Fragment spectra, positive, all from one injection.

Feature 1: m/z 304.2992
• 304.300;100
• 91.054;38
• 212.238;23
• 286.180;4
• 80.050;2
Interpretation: Composition C21H38N+; not identified further. Class: Benzene and substituted derivatives. (p = 1.00). tR 10.2 min.
Peaks: m/z 80.050 C5H6N+; m/z 91.054 C7H7+; m/z 212.238 C14H30N+; m/z 304.300 precursor

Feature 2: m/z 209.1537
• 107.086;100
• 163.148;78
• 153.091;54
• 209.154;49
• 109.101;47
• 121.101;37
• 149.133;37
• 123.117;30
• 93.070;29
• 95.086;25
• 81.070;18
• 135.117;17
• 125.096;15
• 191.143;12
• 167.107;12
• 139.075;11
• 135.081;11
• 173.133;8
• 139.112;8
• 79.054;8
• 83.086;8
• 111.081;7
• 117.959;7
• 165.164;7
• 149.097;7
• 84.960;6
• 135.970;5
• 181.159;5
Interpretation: Composition C13H21O2+; not identified further. (p = 1.00). tR 9.8 min.
Peaks: m/z 79.054 C6H7+; m/z 81.070 C6H9+; m/z 83.086 C6H11+; m/z 93.070 C7H9+; m/z 95.086 C7H11+; m/z 107.086 C8H11+; m/z 109.101 C8H13+; m/z 111.081 C7H11O+; m/z 121.101 C9H13+; m/z 123.117 C9H15+; m/z 125.096 C8H13O+; m/z 135.081 C9H11O+; m/z 135.117 C10H15+; m/z 139.075 C8H11O2+; m/z 139.112 C9H15O+; m/z 149.097 C10H13O+; m/z 149.133 C11H17+; m/z 153.091 C9H13O2+; m/z 163.148 C12H19+; m/z 165.164 C12H21+; m/z 167.107 C10H15O2+; m/z 173.133 C13H17+; m/z 181.159 C12H21O+; m/z 191.143 C13H19O+; m/z 209.154 precursor

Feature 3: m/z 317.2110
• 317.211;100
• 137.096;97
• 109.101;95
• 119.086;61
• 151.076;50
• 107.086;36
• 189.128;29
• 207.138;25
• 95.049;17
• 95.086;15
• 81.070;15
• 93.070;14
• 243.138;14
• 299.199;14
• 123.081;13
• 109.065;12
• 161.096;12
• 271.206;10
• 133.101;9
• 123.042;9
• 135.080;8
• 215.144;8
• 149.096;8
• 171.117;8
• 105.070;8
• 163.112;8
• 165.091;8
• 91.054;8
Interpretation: Composition C20H29O3+; not identified further. (p = 1.00). tR 9.5 min.
Peaks: m/z 81.070 C6H9+; m/z 91.054 C7H7+; m/z 93.070 C7H9+; m/z 95.049 C6H7O+; m/z 95.086 C7H11+; m/z 105.070 C8H9+; m/z 107.086 C8H11+; m/z 109.065 C7H9O+; m/z 109.101 C8H13+; m/z 119.086 C9H11+; m/z 123.081 C8H11O+; m/z 133.101 C10H13+; m/z 135.080 C9H11O+; m/z 137.096 C9H13O+; m/z 149.096 C10H13O+; m/z 151.076 C9H11O2+; m/z 161.096 C11H13O+; m/z 163.112 C11H15O+; m/z 165.091 C10H13O2+; m/z 171.117 C13H15+; m/z 189.128 C13H17O+; m/z 207.138 C13H19O2+; m/z 215.144 C15H19O+; m/z 243.138 C16H19O2+; m/z 271.206 C19H27O+; m/z 299.199 C20H27O2+; m/z 317.211 precursor

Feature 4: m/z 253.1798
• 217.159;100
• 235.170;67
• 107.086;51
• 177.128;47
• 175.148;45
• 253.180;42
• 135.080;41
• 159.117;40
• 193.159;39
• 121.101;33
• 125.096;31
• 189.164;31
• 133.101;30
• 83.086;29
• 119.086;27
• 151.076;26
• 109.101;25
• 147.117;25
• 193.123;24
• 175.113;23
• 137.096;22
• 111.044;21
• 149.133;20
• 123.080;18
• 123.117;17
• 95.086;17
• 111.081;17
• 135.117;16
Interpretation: Likely formula C15H24O3 ([M+H]+, ion C15H25O3+). (p = 0.93). tR 8.9 min.
Peaks: m/z 83.086 C6H11+; m/z 95.086 C7H11+; m/z 107.086 C8H11+; m/z 109.101 C8H13+; m/z 111.044 C6H7O2+; m/z 111.081 C7H11O+; m/z 119.086 C9H11+; m/z 121.101 C9H13+; m/z 123.080 C8H11O+; m/z 123.117 C9H15+; m/z 125.096 C8H13O+; m/z 133.101 C10H13+; m/z 135.080 C9H11O+; m/z 135.117 C10H15+; m/z 137.096 C9H13O+; m/z 147.117 C11H15+; m/z 149.133 C11H17+; m/z 151.076 C9H11O2+; m/z 159.117 C12H15+; m/z 175.113 C12H15O+; m/z 175.148 C13H19+; m/z 177.128 C12H17O+; m/z 189.164 C14H21+; m/z 193.123 C12H17O2+; m/z 193.159 C13H21O+; m/z 217.159 C15H21O+; m/z 235.170 C15H23O2+; m/z 253.180 precursor

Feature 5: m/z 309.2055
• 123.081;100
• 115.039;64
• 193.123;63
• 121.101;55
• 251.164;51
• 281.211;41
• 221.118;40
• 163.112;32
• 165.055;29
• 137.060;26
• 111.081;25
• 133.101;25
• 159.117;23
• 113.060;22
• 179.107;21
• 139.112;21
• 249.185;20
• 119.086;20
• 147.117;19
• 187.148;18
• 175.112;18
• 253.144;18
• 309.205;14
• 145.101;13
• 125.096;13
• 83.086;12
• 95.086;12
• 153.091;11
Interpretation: Composition C18H29O4+; not identified further. (p = 0.99). tR 9.9 min.
Peaks: m/z 83.086 C6H11+; m/z 95.086 C7H11+; m/z 111.081 C7H11O+; m/z 113.060 C6H9O2+; m/z 115.039 C5H7O3+; m/z 119.086 C9H11+; m/z 121.101 C9H13+; m/z 123.081 C8H11O+; m/z 125.096 C8H13O+; m/z 133.101 C10H13+; m/z 137.060 C8H9O2+; m/z 139.112 C9H15O+; m/z 145.101 C11H13+; m/z 147.117 C11H15+; m/z 153.091 C9H13O2+; m/z 159.117 C12H15+; m/z 163.112 C11H15O+; m/z 165.055 C9H9O3+; m/z 175.112 C12H15O+; m/z 179.107 C11H15O2+; m/z 187.148 C14H19+; m/z 193.123 C12H17O2+; m/z 221.118 C13H17O3+; m/z 249.185 C16H25O2+; m/z 251.164 C15H23O3+; m/z 253.144 C14H21O4+; m/z 281.211 C17H29O3+; m/z 309.205 precursor

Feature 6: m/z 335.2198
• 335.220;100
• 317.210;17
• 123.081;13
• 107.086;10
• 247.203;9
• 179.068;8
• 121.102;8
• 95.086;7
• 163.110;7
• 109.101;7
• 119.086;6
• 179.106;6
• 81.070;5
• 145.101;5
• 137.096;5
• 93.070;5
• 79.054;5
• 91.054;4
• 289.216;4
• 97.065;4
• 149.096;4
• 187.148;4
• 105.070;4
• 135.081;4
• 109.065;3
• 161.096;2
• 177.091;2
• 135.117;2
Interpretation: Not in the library, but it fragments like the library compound (CC1=C(CCC(C)CC(=O)O)C2(C)CCCC(C)(C)C2C(=O)C1) offset by +13.9793 = +O -H2. So [M+H]+ of C20H30O4. Treat the relationship as a lead only. tR 9.8 min.
Peaks: m/z 79.054 C6H7+; m/z 81.070 C6H9+; m/z 91.054 C7H7+; m/z 93.070 C7H9+; m/z 95.086 C7H11+; m/z 97.065 C6H9O+; m/z 105.070 C8H9+; m/z 107.086 C8H11+; m/z 109.065 C7H9O+; m/z 109.101 C8H13+; m/z 119.086 C9H11+; m/z 121.102 C9H13+; m/z 123.081 C8H11O+; m/z 135.081 C9H11O+; m/z 135.117 C10H15+; m/z 137.096 C9H13O+; m/z 145.101 C11H13+; m/z 149.096 C10H13O+; m/z 161.096 C11H13O+; m/z 177.091 C11H13O2+; m/z 187.148 C14H19+; m/z 289.216 C19H29O2+; m/z 317.210 C20H29O3+; m/z 335.220 precursor

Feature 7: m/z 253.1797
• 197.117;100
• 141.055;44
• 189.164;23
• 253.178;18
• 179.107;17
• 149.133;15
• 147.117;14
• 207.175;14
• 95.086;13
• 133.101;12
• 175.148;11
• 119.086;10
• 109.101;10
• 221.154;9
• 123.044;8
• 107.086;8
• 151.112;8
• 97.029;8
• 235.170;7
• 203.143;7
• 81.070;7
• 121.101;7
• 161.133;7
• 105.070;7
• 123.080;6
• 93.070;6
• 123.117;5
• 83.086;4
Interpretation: Likely formula C15H24O3 ([M+H]+, ion C15H25O3+). (p = 0.96). tR 9.9 min.
Peaks: m/z 81.070 C6H9+; m/z 83.086 C6H11+; m/z 93.070 C7H9+; m/z 95.086 C7H11+; m/z 97.029 C5H5O2+; m/z 105.070 C8H9+; m/z 107.086 C8H11+; m/z 109.101 C8H13+; m/z 119.086 C9H11+; m/z 121.101 C9H13+; m/z 123.044 C7H7O2+; m/z 123.080 C8H11O+; m/z 123.117 C9H15+; m/z 133.101 C10H13+; m/z 141.055 C7H9O3+; m/z 147.117 C11H15+; m/z 149.133 C11H17+; m/z 151.112 C10H15O+; m/z 161.133 C12H17+; m/z 175.148 C13H19+; m/z 179.107 C11H15O2+; m/z 189.164 C14H21+; m/z 197.117 C11H17O3+; m/z 203.143 C14H19O+; m/z 207.175 C14H23O+; m/z 221.154 C14H21O2+; m/z 235.170 C15H23O2+; m/z 253.178 precursor

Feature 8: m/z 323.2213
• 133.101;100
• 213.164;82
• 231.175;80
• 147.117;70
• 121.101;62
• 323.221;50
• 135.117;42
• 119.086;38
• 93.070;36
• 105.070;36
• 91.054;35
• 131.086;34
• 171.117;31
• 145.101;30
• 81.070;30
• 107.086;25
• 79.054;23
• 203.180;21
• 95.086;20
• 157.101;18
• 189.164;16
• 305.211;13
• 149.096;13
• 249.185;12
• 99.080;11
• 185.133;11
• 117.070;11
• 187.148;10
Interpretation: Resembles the [M+H]+ spectrum of Dihydrotestosterone (CC12CCC3C(CCC4CC(=O)CCC43C)C1CCC2O, m/z 291.2319); the precursor differs by +O2. So [M+H]+ of C19H30O4. The formula is firmer than the structure. tR 9.2 min.
Peaks: m/z 79.054 C6H7+; m/z 81.070 C6H9+; m/z 91.054 C7H7+; m/z 93.070 C7H9+; m/z 95.086 C7H11+; m/z 99.080 C6H11O+; m/z 105.070 C8H9+; m/z 107.086 C8H11+; m/z 117.070 C9H9+; m/z 119.086 C9H11+; m/z 121.101 C9H13+; m/z 131.086 C10H11+; m/z 133.101 C10H13+; m/z 135.117 C10H15+; m/z 145.101 C11H13+; m/z 147.117 C11H15+; m/z 157.101 C12H13+; m/z 171.117 C13H15+; m/z 187.148 C14H19+; m/z 189.164 C14H21+; m/z 203.180 C15H23+; m/z 213.164 C16H21+; m/z 305.211 C19H29O3+; m/z 323.221 precursor

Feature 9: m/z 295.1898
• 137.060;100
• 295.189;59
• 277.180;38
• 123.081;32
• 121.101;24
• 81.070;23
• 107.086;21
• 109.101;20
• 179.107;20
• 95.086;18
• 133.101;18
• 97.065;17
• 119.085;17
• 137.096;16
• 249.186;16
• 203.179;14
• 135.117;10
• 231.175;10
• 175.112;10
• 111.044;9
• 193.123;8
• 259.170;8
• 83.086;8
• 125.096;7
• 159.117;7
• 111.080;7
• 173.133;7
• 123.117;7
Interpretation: Likely formula C17H26O4 ([M+H]+, ion C17H27O4+). (p = 0.80). tR 8.9 min.
Peaks: m/z 81.070 C6H9+; m/z 83.086 C6H11+; m/z 95.086 C7H11+; m/z 97.065 C6H9O+; m/z 107.086 C8H11+; m/z 109.101 C8H13+; m/z 111.044 C6H7O2+; m/z 111.080 C7H11O+; m/z 119.085 C9H11+; m/z 121.101 C9H13+; m/z 123.081 C8H11O+; m/z 123.117 C9H15+; m/z 125.096 C8H13O+; m/z 133.101 C10H13+; m/z 135.117 C10H15+; m/z 137.060 C8H9O2+; m/z 137.096 C9H13O+; m/z 159.117 C12H15+; m/z 173.133 C13H17+; m/z 175.112 C12H15O+; m/z 179.107 C11H15O2+; m/z 193.123 C12H17O2+; m/z 203.179 C15H23+; m/z 231.175 C16H23O+; m/z 249.186 C16H25O2+; m/z 259.170 C17H23O2+; m/z 277.180 C17H25O3+; m/z 295.189 precursor

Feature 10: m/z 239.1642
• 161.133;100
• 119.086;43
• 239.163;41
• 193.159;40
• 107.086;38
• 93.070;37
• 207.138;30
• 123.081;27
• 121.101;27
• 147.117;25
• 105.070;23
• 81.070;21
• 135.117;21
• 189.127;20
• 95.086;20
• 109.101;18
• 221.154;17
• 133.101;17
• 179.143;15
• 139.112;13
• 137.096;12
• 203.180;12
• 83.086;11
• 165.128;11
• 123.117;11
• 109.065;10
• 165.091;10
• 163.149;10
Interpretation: Composition C14H23O3+; not identified further. (p = 1.00). tR 10.0 min.
Peaks: m/z 81.070 C6H9+; m/z 83.086 C6H11+; m/z 93.070 C7H9+; m/z 95.086 C7H11+; m/z 105.070 C8H9+; m/z 107.086 C8H11+; m/z 109.065 C7H9O+; m/z 109.101 C8H13+; m/z 119.086 C9H11+; m/z 121.101 C9H13+; m/z 123.081 C8H11O+; m/z 123.117 C9H15+; m/z 133.101 C10H13+; m/z 135.117 C10H15+; m/z 137.096 C9H13O+; m/z 139.112 C9H15O+; m/z 147.117 C11H15+; m/z 161.133 C12H17+; m/z 163.149 C12H19+; m/z 165.091 C10H13O2+; m/z 165.128 C11H17O+; m/z 179.143 C12H19O+; m/z 189.127 C13H17O+; m/z 193.159 C13H21O+; m/z 207.138 C13H19O2+; m/z 221.154 C14H21O2+; m/z 239.163 precursor

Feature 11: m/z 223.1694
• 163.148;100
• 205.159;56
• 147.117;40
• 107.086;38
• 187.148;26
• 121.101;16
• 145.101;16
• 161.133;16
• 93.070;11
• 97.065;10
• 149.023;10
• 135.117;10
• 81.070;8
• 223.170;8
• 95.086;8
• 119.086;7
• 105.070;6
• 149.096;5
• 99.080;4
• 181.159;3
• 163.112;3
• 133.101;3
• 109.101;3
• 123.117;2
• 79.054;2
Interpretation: Composition C14H23O2+; not identified further. (p = 1.00). tR 9.6 min.
Peaks: m/z 81.070 C6H9+; m/z 93.070 C7H9+; m/z 95.086 C7H11+; m/z 97.065 C6H9O+; m/z 99.080 C6H11O+; m/z 105.070 C8H9+; m/z 107.086 C8H11+; m/z 119.086 C9H11+; m/z 121.101 C9H13+; m/z 135.117 C10H15+; m/z 145.101 C11H13+; m/z 147.117 C11H15+; m/z 149.096 C10H13O+; m/z 161.133 C12H17+; m/z 163.148 C12H19+; m/z 187.148 C14H19+; m/z 205.159 C14H21O+; m/z 223.170 precursor

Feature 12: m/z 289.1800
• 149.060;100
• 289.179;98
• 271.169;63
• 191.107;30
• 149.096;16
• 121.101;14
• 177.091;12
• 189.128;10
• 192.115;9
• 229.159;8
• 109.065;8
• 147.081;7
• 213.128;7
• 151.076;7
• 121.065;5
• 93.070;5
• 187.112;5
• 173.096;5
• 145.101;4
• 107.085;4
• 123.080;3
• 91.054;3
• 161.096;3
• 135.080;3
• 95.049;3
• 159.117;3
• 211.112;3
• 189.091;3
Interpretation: Composition C18H25O3+; not identified further. (p = 1.00). tR 9.0 min.
Peaks: m/z 93.070 C7H9+; m/z 109.065 C7H9O+; m/z 121.065 C8H9O+; m/z 121.101 C9H13+; m/z 147.081 C10H11O+; m/z 149.060 C9H9O2+; m/z 149.096 C10H13O+; m/z 151.076 C9H11O2+; m/z 173.096 C12H13O+; m/z 177.091 C11H13O2+; m/z 187.112 C13H15O+; m/z 189.128 C13H17O+; m/z 191.107 C12H15O2+; m/z 213.128 C15H17O+; m/z 229.159 C16H21O+; m/z 271.169 C18H23O2+; m/z 289.179 precursor

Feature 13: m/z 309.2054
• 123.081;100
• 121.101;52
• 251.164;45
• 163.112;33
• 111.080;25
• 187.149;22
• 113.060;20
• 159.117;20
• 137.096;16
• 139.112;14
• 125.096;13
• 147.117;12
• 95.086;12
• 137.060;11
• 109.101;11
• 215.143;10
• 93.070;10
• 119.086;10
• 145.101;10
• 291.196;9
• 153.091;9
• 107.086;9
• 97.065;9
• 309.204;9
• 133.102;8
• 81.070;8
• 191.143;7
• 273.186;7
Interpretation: Composition C18H29O4+; not identified further. (p = 0.98). tR 10.0 min.
Peaks: m/z 81.070 C6H9+; m/z 93.070 C7H9+; m/z 95.086 C7H11+; m/z 97.065 C6H9O+; m/z 107.086 C8H11+; m/z 109.101 C8H13+; m/z 111.080 C7H11O+; m/z 113.060 C6H9O2+; m/z 119.086 C9H11+; m/z 121.101 C9H13+; m/z 123.081 C8H11O+; m/z 125.096 C8H13O+; m/z 133.102 C10H13+; m/z 137.060 C8H9O2+; m/z 137.096 C9H13O+; m/z 139.112 C9H15O+; m/z 145.101 C11H13+; m/z 147.117 C11H15+; m/z 153.091 C9H13O2+; m/z 159.117 C12H15+; m/z 163.112 C11H15O+; m/z 187.149 C14H19+; m/z 191.143 C13H19O+; m/z 215.143 C15H19O+; m/z 251.164 C15H23O3+; m/z 273.186 C18H25O2+; m/z 291.196 C18H27O3+; m/z 309.204 precursor

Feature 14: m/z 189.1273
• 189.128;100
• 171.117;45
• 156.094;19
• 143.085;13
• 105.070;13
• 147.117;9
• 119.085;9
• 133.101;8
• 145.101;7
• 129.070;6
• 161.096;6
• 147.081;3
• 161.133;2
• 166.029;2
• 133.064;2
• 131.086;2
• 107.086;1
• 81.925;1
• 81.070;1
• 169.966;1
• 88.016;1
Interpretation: Composition C13H17O+; not identified further. (p = 1.00). tR 8.7 min.
Peaks: m/z 105.070 C8H9+; m/z 119.085 C9H11+; m/z 129.070 C10H9+; m/z 133.101 C10H13+; m/z 143.085 C11H11+; m/z 145.101 C11H13+; m/z 147.081 C10H11O+; m/z 147.117 C11H15+; m/z 156.094 C12H12+•; m/z 161.096 C11H13O+; m/z 161.133 C12H17+; m/z 171.117 C13H15+; m/z 189.128 precursor

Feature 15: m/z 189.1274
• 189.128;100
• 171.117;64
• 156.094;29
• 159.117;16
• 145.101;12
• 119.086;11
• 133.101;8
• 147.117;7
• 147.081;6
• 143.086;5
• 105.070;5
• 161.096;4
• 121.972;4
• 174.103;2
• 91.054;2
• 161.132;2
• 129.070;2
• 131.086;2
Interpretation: Composition C13H17O+; not identified further. (p = 1.00). tR 9.8 min.
Peaks: m/z 105.070 C8H9+; m/z 119.086 C9H11+; m/z 133.101 C10H13+; m/z 143.086 C11H11+; m/z 145.101 C11H13+; m/z 147.081 C10H11O+; m/z 147.117 C11H15+; m/z 156.094 C12H12+•; m/z 159.117 C12H15+; m/z 161.096 C11H13O+; m/z 171.117 C13H15+; m/z 189.128 precursor

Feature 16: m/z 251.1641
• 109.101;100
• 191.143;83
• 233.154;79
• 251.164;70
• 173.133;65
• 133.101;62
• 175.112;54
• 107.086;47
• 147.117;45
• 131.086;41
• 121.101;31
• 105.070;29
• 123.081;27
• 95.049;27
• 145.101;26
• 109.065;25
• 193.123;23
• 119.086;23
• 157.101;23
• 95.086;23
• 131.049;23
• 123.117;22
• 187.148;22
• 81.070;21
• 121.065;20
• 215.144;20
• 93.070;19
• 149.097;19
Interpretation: Likely formula C15H22O3 ([M+H]+, ion C15H23O3+). (p = 0.87). tR 8.6 min.
Peaks: m/z 81.070 C6H9+; m/z 93.070 C7H9+; m/z 95.049 C6H7O+; m/z 95.086 C7H11+; m/z 105.070 C8H9+; m/z 107.086 C8H11+; m/z 109.065 C7H9O+; m/z 109.101 C8H13+; m/z 119.086 C9H11+; m/z 121.065 C8H9O+; m/z 121.101 C9H13+; m/z 123.081 C8H11O+; m/z 123.117 C9H15+; m/z 131.049 C9H7O+; m/z 131.086 C10H11+; m/z 133.101 C10H13+; m/z 145.101 C11H13+; m/z 147.117 C11H15+; m/z 149.097 C10H13O+; m/z 157.101 C12H13+; m/z 173.133 C13H17+; m/z 175.112 C12H15O+; m/z 187.148 C14H19+; m/z 191.143 C13H19O+; m/z 193.123 C12H17O2+; m/z 215.144 C15H19O+; m/z 233.154 C15H21O2+; m/z 251.164 precursor

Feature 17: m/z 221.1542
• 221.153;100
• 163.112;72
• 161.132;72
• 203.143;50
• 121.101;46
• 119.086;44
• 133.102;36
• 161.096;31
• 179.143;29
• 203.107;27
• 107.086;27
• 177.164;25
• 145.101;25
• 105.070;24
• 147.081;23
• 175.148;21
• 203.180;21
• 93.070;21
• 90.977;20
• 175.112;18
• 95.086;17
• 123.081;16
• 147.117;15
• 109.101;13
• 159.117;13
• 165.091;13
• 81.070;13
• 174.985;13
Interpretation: Composition C14H21O2+; not identified further. (p = 1.00). tR 8.7 min.
Peaks: m/z 81.070 C6H9+; m/z 93.070 C7H9+; m/z 95.086 C7H11+; m/z 105.070 C8H9+; m/z 107.086 C8H11+; m/z 109.101 C8H13+; m/z 119.086 C9H11+; m/z 121.101 C9H13+; m/z 123.081 C8H11O+; m/z 133.102 C10H13+; m/z 145.101 C11H13+; m/z 147.081 C10H11O+; m/z 147.117 C11H15+; m/z 159.117 C12H15+; m/z 161.096 C11H13O+; m/z 161.132 C12H17+; m/z 163.112 C11H15O+; m/z 165.091 C10H13O2+; m/z 175.112 C12H15O+; m/z 175.148 C13H19+; m/z 177.164 C13H21+; m/z 179.143 C12H19O+; m/z 203.143 C14H19O+; m/z 221.153 precursor

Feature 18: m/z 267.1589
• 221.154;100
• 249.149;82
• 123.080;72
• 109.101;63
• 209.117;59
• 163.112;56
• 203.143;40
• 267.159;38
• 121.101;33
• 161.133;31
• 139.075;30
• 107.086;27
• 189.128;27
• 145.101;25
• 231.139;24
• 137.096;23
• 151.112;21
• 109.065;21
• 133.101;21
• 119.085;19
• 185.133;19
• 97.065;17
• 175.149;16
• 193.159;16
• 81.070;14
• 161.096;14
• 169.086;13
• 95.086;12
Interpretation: Composition C15H23O4+; not identified further. (p = 1.00). tR 8.7 min.
Peaks: m/z 81.070 C6H9+; m/z 95.086 C7H11+; m/z 97.065 C6H9O+; m/z 107.086 C8H11+; m/z 109.065 C7H9O+; m/z 109.101 C8H13+; m/z 119.085 C9H11+; m/z 121.101 C9H13+; m/z 123.080 C8H11O+; m/z 133.101 C10H13+; m/z 137.096 C9H13O+; m/z 139.075 C8H11O2+; m/z 145.101 C11H13+; m/z 151.112 C10H15O+; m/z 161.096 C11H13O+; m/z 161.133 C12H17+; m/z 163.112 C11H15O+; m/z 169.086 C9H13O3+; m/z 175.149 C13H19+; m/z 185.133 C14H17+; m/z 189.128 C13H17O+; m/z 193.159 C13H21O+; m/z 203.143 C14H19O+; m/z 209.117 C12H17O3+; m/z 221.154 C14H21O2+; m/z 231.139 C15H19O2+; m/z 249.149 C15H21O3+; m/z 267.159 precursor

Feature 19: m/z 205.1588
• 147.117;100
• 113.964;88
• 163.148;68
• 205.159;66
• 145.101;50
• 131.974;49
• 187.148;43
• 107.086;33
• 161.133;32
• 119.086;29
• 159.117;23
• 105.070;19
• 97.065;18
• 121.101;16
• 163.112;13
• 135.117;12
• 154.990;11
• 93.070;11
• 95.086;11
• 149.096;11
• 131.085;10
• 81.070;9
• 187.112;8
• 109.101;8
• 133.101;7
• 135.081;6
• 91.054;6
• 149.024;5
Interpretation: Composition C14H21O+; not identified further. (p = 1.00). tR 9.6 min.
Peaks: m/z 81.070 C6H9+; m/z 91.054 C7H7+; m/z 93.070 C7H9+; m/z 95.086 C7H11+; m/z 97.065 C6H9O+; m/z 105.070 C8H9+; m/z 107.086 C8H11+; m/z 109.101 C8H13+; m/z 119.086 C9H11+; m/z 121.101 C9H13+; m/z 131.085 C10H11+; m/z 133.101 C10H13+; m/z 135.081 C9H11O+; m/z 135.117 C10H15+; m/z 145.101 C11H13+; m/z 147.117 C11H15+; m/z 149.096 C10H13O+; m/z 159.117 C12H15+; m/z 161.133 C12H17+; m/z 163.112 C11H15O+; m/z 163.148 C12H19+; m/z 187.148 C14H19+; m/z 205.159 precursor

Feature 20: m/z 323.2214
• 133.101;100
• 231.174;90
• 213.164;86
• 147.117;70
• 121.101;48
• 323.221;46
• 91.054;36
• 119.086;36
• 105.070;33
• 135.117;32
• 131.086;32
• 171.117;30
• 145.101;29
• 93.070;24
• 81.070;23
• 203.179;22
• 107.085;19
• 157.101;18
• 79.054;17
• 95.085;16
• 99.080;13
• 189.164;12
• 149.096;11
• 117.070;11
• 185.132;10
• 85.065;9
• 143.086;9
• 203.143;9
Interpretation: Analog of Dihydrotestosterone (CC12CCC3C(CCC4CC(=O)CCC43C)C1CCC2O); mass difference +31.9898, +O2. Formula C19H30O4, [M+H]+. The formula is firmer than the structure. tR 9.3 min.
Peaks: m/z 79.054 C6H7+; m/z 81.070 C6H9+; m/z 85.065 C5H9O+; m/z 91.054 C7H7+; m/z 93.070 C7H9+; m/z 95.085 C7H11+; m/z 99.080 C6H11O+; m/z 105.070 C8H9+; m/z 107.085 C8H11+; m/z 117.070 C9H9+; m/z 119.086 C9H11+; m/z 121.101 C9H13+; m/z 131.086 C10H11+; m/z 133.101 C10H13+; m/z 135.117 C10H15+; m/z 143.086 C11H11+; m/z 145.101 C11H13+; m/z 147.117 C11H15+; m/z 157.101 C12H13+; m/z 171.117 C13H15+; m/z 189.164 C14H21+; m/z 203.179 C15H23+; m/z 213.164 C16H21+; m/z 323.221 precursor

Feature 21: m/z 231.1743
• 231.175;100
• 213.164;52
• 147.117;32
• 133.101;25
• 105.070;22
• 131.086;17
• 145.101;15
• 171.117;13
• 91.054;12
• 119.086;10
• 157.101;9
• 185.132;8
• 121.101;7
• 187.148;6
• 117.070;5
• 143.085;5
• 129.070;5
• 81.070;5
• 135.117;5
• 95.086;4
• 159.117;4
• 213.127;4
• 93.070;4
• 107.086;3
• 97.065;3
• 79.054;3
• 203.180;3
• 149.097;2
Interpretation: Composition C16H23O+; not identified further. (p = 1.00). tR 9.2 min.
Peaks: m/z 79.054 C6H7+; m/z 81.070 C6H9+; m/z 91.054 C7H7+; m/z 93.070 C7H9+; m/z 95.086 C7H11+; m/z 97.065 C6H9O+; m/z 105.070 C8H9+; m/z 107.086 C8H11+; m/z 117.070 C9H9+; m/z 119.086 C9H11+; m/z 121.101 C9H13+; m/z 129.070 C10H9+; m/z 131.086 C10H11+; m/z 133.101 C10H13+; m/z 135.117 C10H15+; m/z 143.085 C11H11+; m/z 145.101 C11H13+; m/z 147.117 C11H15+; m/z 157.101 C12H13+; m/z 159.117 C12H15+; m/z 171.117 C13H15+; m/z 185.132 C14H17+; m/z 187.148 C14H19+; m/z 203.180 C15H23+; m/z 213.164 C16H21+; m/z 231.175 precursor

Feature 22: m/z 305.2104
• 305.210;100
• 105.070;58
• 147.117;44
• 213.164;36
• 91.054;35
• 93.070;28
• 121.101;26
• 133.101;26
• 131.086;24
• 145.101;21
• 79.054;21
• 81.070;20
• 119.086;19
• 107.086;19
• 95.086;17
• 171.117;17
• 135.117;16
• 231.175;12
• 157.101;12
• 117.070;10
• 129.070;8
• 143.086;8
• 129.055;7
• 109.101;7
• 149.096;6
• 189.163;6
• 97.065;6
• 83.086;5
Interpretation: Composition C19H29O3+; not identified further. (p = 0.99). tR 9.3 min.
Peaks: m/z 79.054 C6H7+; m/z 81.070 C6H9+; m/z 83.086 C6H11+; m/z 91.054 C7H7+; m/z 93.070 C7H9+; m/z 95.086 C7H11+; m/z 97.065 C6H9O+; m/z 105.070 C8H9+; m/z 107.086 C8H11+; m/z 109.101 C8H13+; m/z 117.070 C9H9+; m/z 119.086 C9H11+; m/z 121.101 C9H13+; m/z 129.055 C6H9O3+; m/z 129.070 C10H9+; m/z 131.086 C10H11+; m/z 133.101 C10H13+; m/z 135.117 C10H15+; m/z 143.086 C11H11+; m/z 145.101 C11H13+; m/z 147.117 C11H15+; m/z 149.096 C10H13O+; m/z 157.101 C12H13+; m/z 171.117 C13H15+; m/z 189.163 C14H21+; m/z 213.164 C16H21+; m/z 231.175 C16H23O+; m/z 305.210 precursor

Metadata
Source: Pseudo-nitzschia galaxiae
Mass spectrometer: Q-Exactive
Material: culture dissolved organic matter
Extract: filtered (DOM)
Data set: Pseudonitzschia Metabolomes
